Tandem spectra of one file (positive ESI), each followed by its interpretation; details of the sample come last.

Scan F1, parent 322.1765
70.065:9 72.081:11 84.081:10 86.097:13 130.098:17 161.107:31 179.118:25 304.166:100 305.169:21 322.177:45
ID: Tentative composition C16H24N3O4+. This ion alone may not settle the call. RT = 2.1 min.
Peak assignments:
70.065 C4H8N+
72.081 C4H10N+
84.081 C5H10N+
86.097 C5H12N+
130.098 C5H12N3O+
161.107 C10H13N2+
179.118 C10H15N2O+
304.166 C16H22N3O3+ (loss of H2O)
322.177 C16H24N3O4+ precursor

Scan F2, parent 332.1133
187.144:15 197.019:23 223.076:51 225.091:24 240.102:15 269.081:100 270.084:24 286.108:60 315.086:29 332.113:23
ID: The ion is C17H18NO6+. RT = 1.8 min.
Peak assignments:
223.076 C15H11O2+
225.091 C15H13O2+
240.102 C15H14NO2+ (loss of C2H4O4)
269.081 C16H13O4+ (loss of CH5NO2)
286.108 C16H16NO4+ (loss of CH2O2)
315.086 C17H15O6+ (loss of NH3)
332.113 C17H18NO6+ precursor

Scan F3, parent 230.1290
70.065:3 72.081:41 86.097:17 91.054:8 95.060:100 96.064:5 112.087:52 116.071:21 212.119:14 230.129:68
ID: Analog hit: FA 9:4 amide of histamine | [M+H]+ | delta -14.0157 | -CH2. 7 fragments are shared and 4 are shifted. Likely C13H15N3O, observed as [M+H]+. Reads as one CH2 fewer (demethylated form or lower homolog). The scaffold is a hypothesis. RT = 1.1 min.
Peak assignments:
70.065 C4H8N+
72.081 C4H10N+
86.097 C5H12N+
91.054 C7H7+
95.060 C5H7N2+
112.087 C5H10N3+
212.119 C13H14N3+ (loss of H2O)
230.129 C13H16N3O+ precursor

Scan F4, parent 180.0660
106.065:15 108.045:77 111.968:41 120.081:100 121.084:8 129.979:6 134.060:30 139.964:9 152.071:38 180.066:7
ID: The ion is C9H10NO3+. RT = 1.5 min.
Chance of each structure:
12% 2-[2-formyl-5-(hydroxymethyl)pyrrol-1-yl]propanoic acid, CC(C(=O)O)n1c(C=O)ccc1CO as [M+H-H2O]+ (in silico)
8% CC1C(=O)OCc2ccc(C=O)n21 as [M+H]+
80% not listed
Peak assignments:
106.065 C7H8N+ (loss of C2H2O3)
108.045 C6H6NO+ (loss of C3H4O2)
134.060 C8H8NO+ (loss of CH2O2)
152.071 C8H10NO2+ (loss of CO)
180.066 C9H10NO3+ precursor

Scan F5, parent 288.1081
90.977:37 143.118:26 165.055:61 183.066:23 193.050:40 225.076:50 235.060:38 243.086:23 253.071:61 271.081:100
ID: The ion is C12H18NO7+. RT = 1.0 min.
Peak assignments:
165.055 C9H9O3+
183.066 C9H11O4+
193.050 C10H9O4+ (loss of C2H9NO3)
225.076 C11H13O5+ (loss of CH5NO2)
235.060 C12H11O5+ (loss of 2 H2O + NH3)
243.086 C11H15O6+ (loss of CH3NO)
253.071 C12H13O6+ (loss of H2O + NH3)
271.081 C12H15O7+ (loss of NH3)

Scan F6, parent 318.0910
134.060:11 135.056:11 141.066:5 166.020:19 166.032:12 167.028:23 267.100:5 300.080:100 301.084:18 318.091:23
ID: Likely formula C15H15N3O3S ([M+H]+, ion C15H16N3O3S+). RT = 0.9 min.
Chance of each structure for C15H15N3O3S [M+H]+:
10% Cc1c(CSc2nc3ccc(O)cc3[nH]2)[nH]cc(CO)c1=O (in silico)
90% not listed
Peak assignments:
134.060 C8H8NO+
135.056 C7H7N2O+
141.066 C6H9N2O2+
166.020 C7H6N2OS+•
166.032 C8H8NOS+
167.028 C7H7N2OS+
300.080 C15H14N3O2S+ (loss of H2O)
318.091 C15H16N3O3S+ precursor

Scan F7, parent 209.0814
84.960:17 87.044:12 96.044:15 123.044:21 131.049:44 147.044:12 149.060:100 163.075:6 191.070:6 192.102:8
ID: The ion is C11H13O4+. RT = 1.7 min.
Chance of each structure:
6% 5-(3,4-Dihydroxybenzyl)-4,5-dihydrofuran-2(3H)-one, O=C1CCC(Cc2ccc(O)c(O)c2)O1 as [M+H]+
4% 4-Hydroxy-(3',4'-dihydroxyphenyl)-valeric acid, O=C(O)CCC(O)Cc1ccc(O)c(O)c1 as [M+H-H2O]+
90% not listed
Peak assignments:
87.044 C4H7O2+
123.044 C7H7O2+ (loss of C4H6O2)
131.049 C9H7O+ (loss of C2H6O3)
147.044 C9H7O2+ (loss of C2H6O2)
149.060 C9H9O2+ (loss of C2H4O2)
163.075 C10H11O2+ (loss of CH2O2)
191.070 C11H11O3+ (loss of H2O)

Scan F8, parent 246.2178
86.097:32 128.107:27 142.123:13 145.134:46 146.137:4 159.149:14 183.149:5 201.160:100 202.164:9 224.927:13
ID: The ion is C12H28N3O2+. Class: Carboxylic acids and derivatives. RT = 1.4 min.
Peak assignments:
86.097 C5H12N+
128.107 C7H14NO+
142.123 C8H16NO+
145.134 C7H17N2O+
159.149 C8H19N2O+ (loss of C4H9NO)
183.149 C10H19N2O+ (loss of C2H9NO)
201.160 C10H21N2O2+ (loss of C2H7N)

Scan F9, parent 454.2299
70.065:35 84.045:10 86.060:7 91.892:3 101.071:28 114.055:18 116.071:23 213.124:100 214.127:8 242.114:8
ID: Likely formula C20H31N5O7 ([M+H]+, ion C20H32N5O7+). Class: Polypeptides. RT = 1.7 min.
Chance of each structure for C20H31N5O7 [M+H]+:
22% CC(=O)NC(C)C(=O)NC(CCC(N)=O)C(=O)N1CCCC1C(=O)N1CCCC1C(=O)O (in silico)
78% not listed
Peak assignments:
70.065 C4H8N+
84.045 C4H6NO+
86.060 C4H8NO+
101.071 C4H9N2O+
114.055 C5H8NO2+
116.071 C5H10NO2+
213.124 C10H17N2O3+
242.114 C10H16N3O4+

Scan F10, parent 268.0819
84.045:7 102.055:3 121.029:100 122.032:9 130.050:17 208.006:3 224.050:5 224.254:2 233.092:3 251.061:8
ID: Likely formula C12H13NO6 ([M+H]+, ion C12H14NO6+). RT = 1.2 min.
Chance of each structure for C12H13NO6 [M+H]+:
27% 2-[(2-hydroxybenzoyl)amino]pentanedioic acid, O=C(O)CCC(NC(=O)c1ccccc1O)C(=O)O
7% 2-[(4-hydroxybenzoyl)amino]pentanedioic acid, O=C(O)CCC(NC(=O)c1ccc(O)cc1)C(=O)O
66% not listed
Peak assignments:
84.045 C4H6NO+
121.029 C7H5O2+
130.050 C5H8NO3+

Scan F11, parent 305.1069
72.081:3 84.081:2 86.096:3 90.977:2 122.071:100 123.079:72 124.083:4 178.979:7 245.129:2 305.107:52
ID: The ion is C14H17N4O2S+. RT = 1.0 min.
Chance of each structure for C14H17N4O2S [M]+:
9% Cc1ncc(C[n+]2csc(CCOC=C=O)c2C)c(N)n1 (in silico)
9% CC(=O)Nc1nc(C)ncc1C[n+]1csc(CC=O)c1C (in silico)
82% not listed
Peak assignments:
122.071 C6H8N3+
123.079 C6H9N3+•
305.107 C14H17N4O2S+ precursor

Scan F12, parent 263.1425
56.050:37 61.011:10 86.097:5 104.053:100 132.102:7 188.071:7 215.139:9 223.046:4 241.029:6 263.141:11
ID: Likely formula C11H22N2O3S ([M+H]+, ion C11H23N2O3S+). Class: Carboxylic acids and derivatives. RT = 1.9 min.
Chance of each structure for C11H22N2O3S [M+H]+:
30% methionylisoleucine, CCC(C)C(NC(=O)C(N)CCSC)C(=O)O
17% Met-Leu, CSCCC(N)C(=O)NC(CC(C)C)C(=O)O
53% not listed
Peak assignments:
56.050 C3H6N+
61.011 C2H5S+
86.097 C5H12N+
104.053 C4H10NS+
132.102 C6H14NO2+
215.139 C10H19N2O3+ (loss of CH4S)
263.141 C11H23N2O3S+ precursor

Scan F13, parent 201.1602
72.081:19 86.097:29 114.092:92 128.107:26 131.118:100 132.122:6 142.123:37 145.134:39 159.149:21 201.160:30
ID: Likely formula C10H20N2O2 ([M+H]+, ion C10H21N2O2+). RT = 1.5 min.
Peak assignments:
72.081 C4H10N+
86.097 C5H12N+
114.092 C6H12NO+ (loss of C4H9NO)
128.107 C7H14NO+ (loss of C3H7NO)
131.118 C6H15N2O+ (loss of C4H6O)
142.123 C8H16NO+ (loss of C2H5NO)
145.134 C7H17N2O+ (loss of C3H4O)
159.149 C8H19N2O+ (loss of C2H2O)
201.160 C10H21N2O2+ precursor

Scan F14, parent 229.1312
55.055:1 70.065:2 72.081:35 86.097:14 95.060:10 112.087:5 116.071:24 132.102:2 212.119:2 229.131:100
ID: Likely formula C12H18N2O ([M+Na]+, ion C12H18N2NaO+). This ion alone may not settle the call. RT = 1.1 min.
Peak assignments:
70.065 C4H8N+
72.081 C4H10N+
86.097 C5H12N+
95.060 C5H7N2+
229.131 C12H18N2NaO+ precursor

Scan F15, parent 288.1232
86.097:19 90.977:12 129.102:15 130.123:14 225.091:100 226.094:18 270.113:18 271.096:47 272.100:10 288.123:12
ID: The ion is C16H18NO4+. RT = 2.0 min.
Peak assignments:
86.097 C5H12N+
225.091 C15H13O2+ (loss of CH5NO2)
270.113 C16H16NO3+ (loss of H2O)
271.096 C16H15O4+ (loss of NH3)
288.123 C16H18NO4+ precursor

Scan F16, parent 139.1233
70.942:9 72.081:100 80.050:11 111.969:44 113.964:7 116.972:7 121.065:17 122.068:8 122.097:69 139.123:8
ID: Likely formula C8H14N2 ([M+H]+, ion C8H15N2+). RT = 1.2 min.
Chance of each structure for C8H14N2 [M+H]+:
41% 4-pyrrol-1-ylbutan-1-amine, NCCCCn1cccc1
59% not listed
Peak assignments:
72.081 C4H10N+ (loss of C4H5N)
80.050 C5H6N+ (loss of C3H9N)
122.097 C8H12N+ (loss of NH3)
139.123 C8H15N2+ precursor

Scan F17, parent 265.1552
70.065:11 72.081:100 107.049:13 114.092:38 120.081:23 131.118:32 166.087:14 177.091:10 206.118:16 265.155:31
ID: The ion is C14H21N2O3+. RT = 2.1 min.
Peak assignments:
70.065 C4H8N+
72.081 C4H10N+
107.049 C7H7O+
114.092 C6H12NO+
120.081 C8H10N+
131.118 C6H15N2O+
166.087 C9H12NO2+ (loss of C5H9NO)
177.091 C11H13O2+ (loss of C3H8N2O)
206.118 C12H16NO2+ (loss of C2H5NO)
265.155 C14H21N2O3+ precursor

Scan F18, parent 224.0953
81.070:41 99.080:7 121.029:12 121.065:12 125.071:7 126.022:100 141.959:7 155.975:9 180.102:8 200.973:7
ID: Likely formula C8H17NO4S ([M+H]+, ion C8H18NO4S+). Class: Fatty Acyls. RT = 1.9 min.
Peak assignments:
81.070 C6H9+
99.080 C6H11O+
121.029 C7H5O2+
121.065 C8H9O+
126.022 C2H8NO3S+ (loss of C6H10O)

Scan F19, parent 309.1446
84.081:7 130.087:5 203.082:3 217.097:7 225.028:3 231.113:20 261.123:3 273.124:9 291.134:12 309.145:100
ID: Likely formula C15H20N2O5 ([M+H]+, ion C15H21N2O5+). RT = 1.5 min.
Peak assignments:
84.081 C5H10N+
130.087 C6H12NO2+
203.082 C11H11N2O2+
217.097 C12H13N2O2+ (loss of C3H8O3)
231.113 C13H15N2O2+ (loss of C2H6O3)
261.123 C14H17N2O3+ (loss of CH4O2)
273.124 C15H17N2O3+ (loss of 2 H2O)
291.134 C15H19N2O4+ (loss of H2O)
309.145 C15H21N2O5+ precursor

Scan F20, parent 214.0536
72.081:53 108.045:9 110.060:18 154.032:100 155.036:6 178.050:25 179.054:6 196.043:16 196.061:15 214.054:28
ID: Tentative composition C9H12NO3S+. RT = 1.0 min.
Peak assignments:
108.045 C6H6NO+
110.060 C6H8NO+
154.032 C7H8NOS+ (loss of C2H4O2)
178.050 C9H8NO3+ (loss of H4S)
196.043 C9H10NO2S+ (loss of H2O)
214.054 C9H12NO3S+ precursor

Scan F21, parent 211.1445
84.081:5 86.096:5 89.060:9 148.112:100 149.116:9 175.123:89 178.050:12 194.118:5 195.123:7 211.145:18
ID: The ion is C11H19N2O2+. Possibly formed in the source. RT = 1.0 min.
Peak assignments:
84.081 C5H10N+
86.096 C5H12N+
148.112 C10H14N+ (loss of CH5NO2)
175.123 C11H15N2+ (loss of 2 H2O)
194.118 C11H16NO2+ (loss of NH3)
211.145 C11H19N2O2+ precursor

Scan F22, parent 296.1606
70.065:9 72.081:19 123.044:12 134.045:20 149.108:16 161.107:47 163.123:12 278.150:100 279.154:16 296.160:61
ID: Likely formula C14H21N3O4 ([M+H]+, ion C14H22N3O4+). RT = 0.9 min.
Peak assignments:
70.065 C4H8N+
72.081 C4H10N+
123.044 C7H7O2+
134.045 C4H8NO4+
149.108 C9H13N2+
161.107 C10H13N2+
163.123 C10H15N2+
278.150 C14H20N3O3+ (loss of H2O)
296.160 C14H22N3O4+ precursor

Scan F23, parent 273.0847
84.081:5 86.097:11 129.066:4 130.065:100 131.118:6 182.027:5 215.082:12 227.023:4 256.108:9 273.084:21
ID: The ion is C12H14N2NaO4+. This ion alone may not settle the call. RT = 1.9 min.
Peak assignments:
84.081 C5H10N+
129.066 C5H9N2O2+
130.065 C9H8N+
215.082 C12H11N2O2+ (loss of H3NaO2)
273.084 C12H14N2NaO4+ precursor

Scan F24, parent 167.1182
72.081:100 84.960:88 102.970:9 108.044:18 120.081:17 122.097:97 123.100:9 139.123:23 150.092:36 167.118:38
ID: The ion is C9H15N2O+. RT = 1.0 min.
Chance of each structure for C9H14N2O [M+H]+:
12% NCCCCn1cccc1C=O (in silico)
4% NCCCCc1ccc(C=O)[nH]1 (in silico)
84% not listed
Peak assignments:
72.081 C4H10N+ (loss of C5H5NO)
108.044 C6H6NO+ (loss of C3H9N)
120.081 C8H10N+ (loss of CH5NO)
122.097 C8H12N+ (loss of CH3NO)
139.123 C8H15N2+ (loss of CO)
150.092 C9H12NO+ (loss of NH3)
167.118 C9H15N2O+ precursor

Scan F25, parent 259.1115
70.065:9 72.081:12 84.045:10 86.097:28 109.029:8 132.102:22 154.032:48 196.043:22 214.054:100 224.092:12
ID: The ion is C11H19N2O3S+. RT = 1.1 min.
Peak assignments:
70.065 C4H8N+
72.081 C4H10N+
84.045 C4H6NO+
86.097 C5H12N+
109.029 C6H5O2+
132.102 C6H14NO2+
154.032 C7H8NOS+
196.043 C9H10NO2S+ (loss of C2H9NO)
214.054 C9H12NO3S+ (loss of C2H7N)

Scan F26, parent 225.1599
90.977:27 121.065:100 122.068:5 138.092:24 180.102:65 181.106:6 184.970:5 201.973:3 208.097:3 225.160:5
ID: The ion is C12H21N2O2+. RT = 2.0 min.
Chance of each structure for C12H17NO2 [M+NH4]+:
26% C4 0 N-Acyl Tyramine, CCCC(=O)NCCc1ccc(O)cc1
74% not listed
Peak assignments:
121.065 C8H9O+
138.092 C8H12NO+ (loss of C4H9NO)
180.102 C10H14NO2+ (loss of C2H7N)
225.160 C12H21N2O2+ precursor

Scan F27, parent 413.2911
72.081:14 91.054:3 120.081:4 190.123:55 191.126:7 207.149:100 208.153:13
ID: The ion is C24H37N4O2+. Class: Benzene and substituted derivatives. RT = 1.2 min.
Peak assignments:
72.081 C4H10N+
190.123 C12H16NO+
207.149 C12H19N2O+

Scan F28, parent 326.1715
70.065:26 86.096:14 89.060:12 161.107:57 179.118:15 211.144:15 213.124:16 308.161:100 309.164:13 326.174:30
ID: The ion is C15H24N3O5+. RT = 0.9 min.
Chance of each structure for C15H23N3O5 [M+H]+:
14% O=C(O)C1CCCN1C(=O)C1CCCN1C(=O)C1CC(O)CN1
86% not listed
Peak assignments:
70.065 C4H8N+
86.096 C5H12N+
89.060 C4H9O2+
161.107 C10H13N2+
179.118 C10H15N2O+
211.144 C11H19N2O2+
213.124 C10H17N2O3+
308.161 C15H22N3O4+ (loss of H2O)
326.174 C15H24N3O5+ precursor

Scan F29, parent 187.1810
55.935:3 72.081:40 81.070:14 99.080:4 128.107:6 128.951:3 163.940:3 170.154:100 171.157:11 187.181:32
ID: Neutral formula C10H22N2O ([M+H]+); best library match putrescine-C6:0, SMILES O=C(CCCCC)NCCCCN. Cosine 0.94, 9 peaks. RT = 1.6 min.
Peak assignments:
72.081 C4H10N+ from *CCCCN
81.070 C6H9+
99.080 C6H11O+ from *C(=O)CCCCC
128.107 C7H14NO+ from *CNC(=O)CCCCC
170.154 C10H20NO+ (loss of NH3)
187.181 C10H23N2O+ precursor

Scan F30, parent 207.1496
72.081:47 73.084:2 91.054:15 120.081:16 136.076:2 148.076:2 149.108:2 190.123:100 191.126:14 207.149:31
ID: The ion is C12H19N2O+. RT = 1.1 min.
Peak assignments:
72.081 C4H10N+
91.054 C7H7+
120.081 C8H10N+ (loss of C4H9NO)
190.123 C12H16NO+ (loss of NH3)
207.149 C12H19N2O+ precursor

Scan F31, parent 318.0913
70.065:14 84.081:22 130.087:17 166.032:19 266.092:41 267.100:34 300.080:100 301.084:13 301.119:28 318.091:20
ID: Ion C15H16N3O3S+; neutral C15H15N3O3S, RDBE 10; structure open. RT = 1.3 min.
Peak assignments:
70.065 C4H8N+
84.081 C5H10N+
166.032 C8H8NOS+
266.092 C15H12N3O2+ (loss of H4OS)
267.100 C15H13N3O2+•
300.080 C15H14N3O2S+ (loss of H2O)
318.091 C15H16N3O3S+ precursor

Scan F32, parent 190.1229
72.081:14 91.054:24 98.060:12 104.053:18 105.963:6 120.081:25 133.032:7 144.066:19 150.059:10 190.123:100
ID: The ion is C12H16NO+. This ion alone may not settle the call. RT = 1.1 min.
Peak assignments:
72.081 C4H10N+
91.054 C7H7+ (loss of C5H9NO)
98.060 C5H8NO+ (loss of C7H8)
120.081 C8H10N+ (loss of C4H6O)
190.123 C12H16NO+ precursor

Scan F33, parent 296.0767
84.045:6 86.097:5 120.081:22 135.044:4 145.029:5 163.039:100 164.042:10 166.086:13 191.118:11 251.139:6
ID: Likely formula C13H13NO7 ([M+H]+, ion C13H14NO7+). RT = 1.8 min.
Chance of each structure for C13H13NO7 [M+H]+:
46% N-Caffeoyl-aspartic acid, O=C(O)CC(NC(=O)C=Cc1ccc(O)c(O)c1)C(=O)O
54% not listed
Peak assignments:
84.045 C4H6NO+
120.081 C8H10N+
145.029 C9H5O2+
163.039 C9H7O3+
166.086 C9H12NO2+

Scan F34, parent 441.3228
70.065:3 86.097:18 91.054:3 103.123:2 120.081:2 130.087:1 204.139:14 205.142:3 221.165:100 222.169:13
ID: The ion is C26H41N4O2+. Class: Benzene and substituted derivatives. RT = 1.8 min.
Peak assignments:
86.097 C5H12N+
204.139 C13H18NO+
221.165 C13H21N2O+

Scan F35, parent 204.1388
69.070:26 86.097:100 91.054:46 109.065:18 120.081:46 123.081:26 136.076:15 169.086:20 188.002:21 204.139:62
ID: The ion is C13H18NO+. RT = 1.8 min.
Peak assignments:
69.070 C5H9+
86.097 C5H12N+
91.054 C7H7+
109.065 C7H9O+ (loss of C6H9N)
120.081 C8H10N+ (loss of C5H8O)
123.081 C8H11O+ (loss of C5H7N)
136.076 C8H10NO+ (loss of C5H8)
204.139 C13H18NO+ precursor

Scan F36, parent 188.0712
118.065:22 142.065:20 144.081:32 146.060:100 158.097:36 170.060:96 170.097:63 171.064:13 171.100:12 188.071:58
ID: The ion is C11H10NO2+. Possibly formed in the source. RT = 2.1 min.
Peak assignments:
118.065 C8H8N+ (loss of C3H2O2)
142.065 C10H8N+ (loss of CH2O2)
144.081 C10H10N+ (loss of CO2)
146.060 C9H8NO+ (loss of C2H2O)
170.060 C11H8NO+ (loss of H2O)
188.071 C11H10NO2+ precursor

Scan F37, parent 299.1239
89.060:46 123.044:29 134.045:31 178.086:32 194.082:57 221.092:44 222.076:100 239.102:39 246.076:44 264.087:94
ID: Tentative composition C13H19N2O6+. RT = 0.9 min.
Chance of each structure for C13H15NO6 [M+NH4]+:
16% O=C(O)CCc1cc(O)c2n(c1=O)C(C(=O)O)CCC2
84% not listed
Peak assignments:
89.060 C4H9O2+
123.044 C7H7O2+
134.045 C4H8NO4+
178.086 C10H12NO2+
194.082 C10H12NO3+
221.092 C11H13N2O3+ (loss of C2H6O3)
222.076 C11H12NO4+ (loss of C2H7NO2)
239.102 C11H15N2O4+ (loss of C2H4O2)
246.076 C13H12NO4+ (loss of 2 H2O + NH3)
264.087 C13H14NO5+ (loss of H2O + NH3)

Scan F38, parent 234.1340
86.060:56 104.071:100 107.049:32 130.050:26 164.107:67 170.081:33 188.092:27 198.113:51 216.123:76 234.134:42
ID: Likely formula C10H19NO5 ([M+H]+, ion C10H20NO5+). RT = 1.2 min.
Chance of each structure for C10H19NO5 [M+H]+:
45% CC(CNC(=O)C(O)C(C)(C)CO)C(=O)O
32% Hopantenic acid, CC(C)(CO)C(O)C(=O)NCCCC(=O)O
23% not listed
Peak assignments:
86.060 C4H8NO+
104.071 C4H10NO2+
107.049 C7H7O+
130.050 C5H8NO3+
170.081 C8H12NO3+ (loss of C2H8O2)
188.092 C8H14NO4+ (loss of C2H6O)
198.113 C10H16NO3+ (loss of 2 H2O)
216.123 C10H18NO4+ (loss of H2O)
234.134 C10H20NO5+ precursor

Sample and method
Organism or sample type: Homo sapiens
Acquired on: Q Exactive
Preparation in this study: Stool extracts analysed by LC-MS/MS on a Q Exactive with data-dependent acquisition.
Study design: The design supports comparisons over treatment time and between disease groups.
Sample metadata: material: feces; clinical group: Crohn's disease; time: week 2
Project: Untargeted Metabolomics Samples UCSD
